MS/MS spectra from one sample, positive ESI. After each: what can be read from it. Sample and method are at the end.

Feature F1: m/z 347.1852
msms = [(80.9480, 14), (81.0700, 4, "C6H9+"), (90.9766, 6), (97.0648, 5, "C6H9O+"), (119.0853, 4, "C9H11+"), (133.1009, 4, "C10H13+"), (135.0804, 5, "C9H11O+"), (157.1012, 11, "C12H13+ (loss of C8H14O5)"), (159.1168, 23, "C12H15+ (loss of C8H12O5)"), (171.1164, 18, "C13H15+ (loss of C7H12O5)"), (183.1169, 34, "C14H15+ (loss of C6H12O5)"), (185.0961, 18, "C13H13O+ (loss of C7H14O4)"), (187.1110, 14, "C13H15O+ (loss of C7H12O4)"), (189.1270, 6, "C13H17O+ (loss of C7H10O4)"), (191.1070, 4, "C12H15O2+ (loss of C8H12O3)"), (195.1165, 4, "C15H15+ (loss of C5H12O5)"), (197.1328, 8, "C15H17+ (loss of C5H10O5)"), (199.1116, 15, "C14H15O+ (loss of C6H12O4)"), (201.1268, 4, "C14H17O+ (loss of C6H10O4)"), (213.1272, 12, "C15H17O+ (loss of C5H10O4)"), (213.1636, 8, "C16H21+ (loss of C4H6O5)"), (215.1421, 5, "C15H19O+ (loss of C5H8O4)"), (220.9355, 3), (227.1067, 9, "C15H15O2+ (loss of C5H12O3)"), (227.1790, 5, "C17H23+ (loss of C3H4O5)"), (231.1017, 16, "C14H15O3+ (loss of C6H12O2)"), (237.1642, 13, "C18H21+ (loss of C2H6O5)"), (239.1794, 24, "C18H23+ (loss of C2H4O5)"), (241.1584, 5, "C17H21O+ (loss of C3H6O4)"), (255.1745, 64, "C18H23O+ (loss of C2H4O4)"), (257.1903, 22, "C18H25O+ (loss of C2H2O4)"), (273.1849, 4, "C18H25O2+ (loss of C2H2O3)"), (278.8957, 3), (283.1692, 36, "C19H23O2+ (loss of CH2O2 + H2O)"), (301.1798, 53, "C19H25O3+ (loss of CH2O2)"), (347.1852, 100, "C20H27O5+ (precursor)")]
Assignment: Composition C20H27O5+; not identified further. Eluted at 9.1 min.

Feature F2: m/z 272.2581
msms = [(86.0600, 5, "C4H8NO+ (loss of C12H26O)"), (100.0756, 13, "C5H10NO+ (loss of C11H24O)"), (254.2478, 100, "C16H32NO+ (loss of H2O)"), (272.2585, 33, "C16H34NO2+ (precursor)")]
Assignment: Ion C16H34NO2+, likely [M+H]+ of C16H33NO2; structure open. Eluted at 9.1 min.
Structure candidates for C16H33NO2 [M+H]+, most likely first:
  CCCCCCCCCCCCN1CCOC(O)C1 (in silico) 0.11
  other 0.89

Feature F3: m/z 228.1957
msms = [(79.0545, 5, "C6H7+ (loss of C7H19NO2)"), (81.0700, 37, "C6H9+ (loss of C7H17NO2)"), (83.0856, 33, "C6H11+ (loss of C7H15NO2)"), (85.0650, 5, "C5H9O+ (loss of C8H17NO)"), (91.0542, 5, "C7H7+ (loss of C6H19NO2)"), (93.0701, 15, "C7H9+ (loss of C6H17NO2)"), (95.0855, 100, "C7H11+ (loss of C6H15NO2)"), (97.0648, 11, "C6H9O+ (loss of C7H17NO)"), (97.1012, 27, "C7H13+ (loss of C6H13NO2)"), (99.0806, 6, "C6H11O+ (loss of C7H15NO)"), (105.0698, 5, "C8H9+ (loss of C5H17NO2)"), (107.0854, 10, "C8H11+ (loss of C5H15NO2)"), (109.1012, 57, "C8H13+ (loss of C5H13NO2)"), (111.0805, 11, "C7H11O+ (loss of C6H15NO)"), (111.1172, 5, "C8H15+ (loss of C5H11NO2)"), (116.9519, 5), (119.0855, 16, "C9H11+ (loss of C4H15NO2)"), (119.9750, 8), (121.1014, 6, "C9H13+ (loss of C4H13NO2)"), (123.1167, 9, "C9H15+ (loss of C4H11NO2)"), (125.0960, 5, "C8H13O+ (loss of C5H13NO)"), (133.1013, 24, "C10H13+ (loss of C3H13NO2)"), (135.1169, 9, "C10H15+ (loss of C3H11NO2)"), (137.0962, 6), (147.1170, 11, "C11H15+ (loss of C2H11NO2)"), (149.1324, 9, "C11H17+ (loss of C2H9NO2)"), (151.1477, 10, "C11H19+ (loss of C2H7NO2)"), (163.9407, 6), (163.9644, 11), (175.1482, 84, "C13H19+ (loss of 2 H2O + NH3)"), (187.0024, 4), (193.1583, 31, "C13H21O+ (loss of H2O + NH3)"), (210.1857, 6, "C13H24NO+ (loss of H2O)"), (211.1691, 11, "C13H23O2+ (loss of NH3)"), (228.1967, 19, "C13H26NO2+ (precursor)")]
Assignment: Composition C13H26NO2+; not identified further. Class: Fatty Acyls. Eluted at 9.4 min.

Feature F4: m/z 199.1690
msms = [(83.0856, 6, "C6H11+ (loss of C6H12O2)"), (86.0600, 9), (87.0632, 5), (111.1168, 100, "C8H15+ (loss of C4H8O2)"), (158.1538, 21)]
Assignment: Composition C12H23O2+; not identified further. Eluted at 9.7 min.

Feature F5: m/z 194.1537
msms = [(96.0443, 8, "C5H6NO+ (loss of C7H14)"), (107.0490, 2, "C7H7O+ (loss of C5H13N)"), (130.0166, 2), (135.0440, 24), (135.1167, 1, "C10H15+ (loss of C2H5NO)"), (136.0754, 2, "C8H10NO+ (loss of C4H10)"), (138.0912, 25, "C8H12NO+ (loss of C4H8)"), (149.0594, 1), (151.0993, 2), (152.1070, 8, "C9H14NO+ (loss of C3H6)"), (170.9730, 1), (194.1538, 100, "C12H20NO+ (precursor)")]
Assignment: Ion C12H20NO+, likely [M+H]+ of C12H19NO; structure open. Eluted at 9.6 min.

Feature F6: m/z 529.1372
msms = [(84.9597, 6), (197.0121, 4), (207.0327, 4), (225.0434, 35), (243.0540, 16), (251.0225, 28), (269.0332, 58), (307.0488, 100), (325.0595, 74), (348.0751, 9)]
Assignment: Unknown. Eluted at 9.0 min.

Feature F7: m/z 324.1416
msms = [(81.0700, 14, "C6H9+"), (115.0388, 12, "C5H7O3+"), (123.1168, 56, "C9H15+"), (133.0493, 4, "C5H9O4+ (loss of C9H14NNaO2)"), (155.0314, 100, "C5H8NaO4+ (loss of C9H15NO2)"), (277.1411, 83), (279.1201, 5, "C13H20NaO5+ (loss of CH3NO)"), (324.1420, 39, "C14H23NNaO6+ (precursor)")]
Assignment: Ion C14H23NNaO6+, likely [M+Na]+ of C14H23NO6; structure open. Class: Fatty Acyls. Eluted at 9.8 min.

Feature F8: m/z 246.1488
msms = [(94.0651, 32, "C6H8N+ (loss of C9H12O2)"), (111.0440, 100, "C6H7O2+ (loss of C9H13N)"), (146.0600, 22, "C9H8NO+ (loss of C6H12O)"), (158.0965, 8, "C11H12N+ (loss of C4H8O2)"), (186.0912, 19, "C12H12NO+ (loss of C3H8O)"), (204.1019, 20, "C12H14NO2+ (loss of C3H6)"), (246.1487, 21, "C15H20NO2+ (precursor)")]
Assignment: Ion C15H20NO2+, likely [M+H]+ of C15H19NO2; structure open. Eluted at 9.7 min.

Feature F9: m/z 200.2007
msms = [(88.0757, 31, "C4H10NO+ (loss of C8H16)"), (88.9685, 1), (90.9765, 3), (102.0914, 2, "C5H12NO+ (loss of C7H14)"), (117.9592, 2), (125.9609, 1), (128.9505, 8), (130.1226, 15, "C7H16NO+ (loss of C5H10)"), (135.9455, 2), (135.9698, 2), (146.9614, 7), (153.9564, 2), (158.1539, 2, "C9H20NO+ (loss of C3H6)"), (158.9619, 3), (159.1569, 3), (200.2007, 100, "C12H26NO+ (precursor)")]
Assignment: Ion C12H26NO+, likely [M+H]+ of C12H25NO; structure open. Eluted at 9.6 min.

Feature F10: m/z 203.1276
msms = [(79.0544, 7, "C6H7+ (loss of C4H12O4)"), (81.0702, 5, "C6H9+ (loss of C4H10O4)"), (83.0856, 19, "C6H11+ (loss of C4H8O4)"), (93.0700, 6, "C7H9+ (loss of C3H10O4)"), (97.1012, 83, "C7H13+ (loss of C3H6O4)"), (107.0855, 31, "C8H11+ (loss of C2H8O4)"), (125.0961, 100, "C8H13O+ (loss of C2H6O3)"), (135.0804, 21, "C9H11O+ (loss of CH8O3)"), (153.0909, 15, "C9H13O2+ (loss of CH6O2)"), (157.1222, 8, "C9H17O2+ (loss of CH2O2)"), (203.1280, 34, "C10H19O4+ (precursor)")]
Assignment: Composition C10H19O4+; not identified further. May be an in-source fragment. Eluted at 9.3 min.

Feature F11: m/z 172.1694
msms = [(81.0701, 1, "C6H9+ (loss of C4H13NO)"), (83.0859, 1, "C6H11+ (loss of C4H11NO)"), (85.1013, 1, "C6H13+ (loss of C4H9NO)"), (86.0605, 1, "C4H8NO+ (loss of C6H14)"), (88.0757, 17, "C4H10NO+ (loss of C6H12)"), (88.9525, 2), (89.9402, 1), (100.0763, 1, "C5H10NO+ (loss of C5H12)"), (102.0914, 12, "C5H12NO+ (loss of C5H10)"), (107.9507, 1), (109.1012, 3, "C8H13+ (loss of C2H9NO)"), (112.0757, 1), (116.1069, 4, "C6H14NO+ (loss of C4H8)"), (121.0046, 1), (125.9610, 2), (126.0909, 1), (130.0098, 3), (130.1227, 1, "C7H16NO+ (loss of C3H6)"), (130.9666, 1), (139.0147, 1), (148.9770, 11), (154.0861, 1), (172.1695, 100, "C10H22NO+ (precursor)")]
Assignment: Ion C10H22NO+, likely [M+H]+ of C10H21NO; structure open. Eluted at 9.1 min.
Structure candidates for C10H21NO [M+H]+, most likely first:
  Decanamide, CCCCCCCCCC(N)=O 0.12
  N,N-Dimethyloctanamide, CCCCCCCC(=O)N(C)C 0.07
  other 0.81

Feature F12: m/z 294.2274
msms = [(87.0441, 91, "C4H7O2+"), (97.1012, 7, "C7H13+ (loss of C7H19NO5)"), (101.0961, 6, "C6H13O+ (loss of C8H19NO4)"), (115.1118, 100, "C7H15O+ (loss of C7H17NO4)"), (117.0910, 31, "C6H13O2+ (loss of C8H19NO3)"), (173.1536, 74, "C10H21O2+ (loss of C4H11NO3)"), (249.2064, 13, "C13H29O4+ (loss of CH3NO)"), (253.1400, 7), (277.2004, 18, "C14H29O5+ (loss of NH3)")]
Assignment: Ion C14H32NO5+, likely [M+NH4]+ of C14H28O5; structure open. Eluted at 9.8 min.
Structure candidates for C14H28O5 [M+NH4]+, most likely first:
  2-[2-(2-butoxypropoxy)propoxy]propyl formate, CCCCOC(C)COC(C)COC(C)COC=O 0.09
  CCCCOCC(C)OCC(C)OCC(C)OC=O (in silico) 0.07
  CCCCOCCCOCCCOCCCOC=O (in silico) 0.03
  2-[2-(2-butan-2-yloxypropoxy)propoxy]propyl formate, CCC(C)OC(C)COC(C)COC(C)COC=O 0.03
  other 0.78

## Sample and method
Source given for the study: environmental samples
Mass spectrometer: Q Exactive
Sample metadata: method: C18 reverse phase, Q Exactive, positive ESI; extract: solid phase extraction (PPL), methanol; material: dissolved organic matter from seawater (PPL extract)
Dataset: Lab ETNP 2017 and 2018
Tags: DOM, marine metabolomes
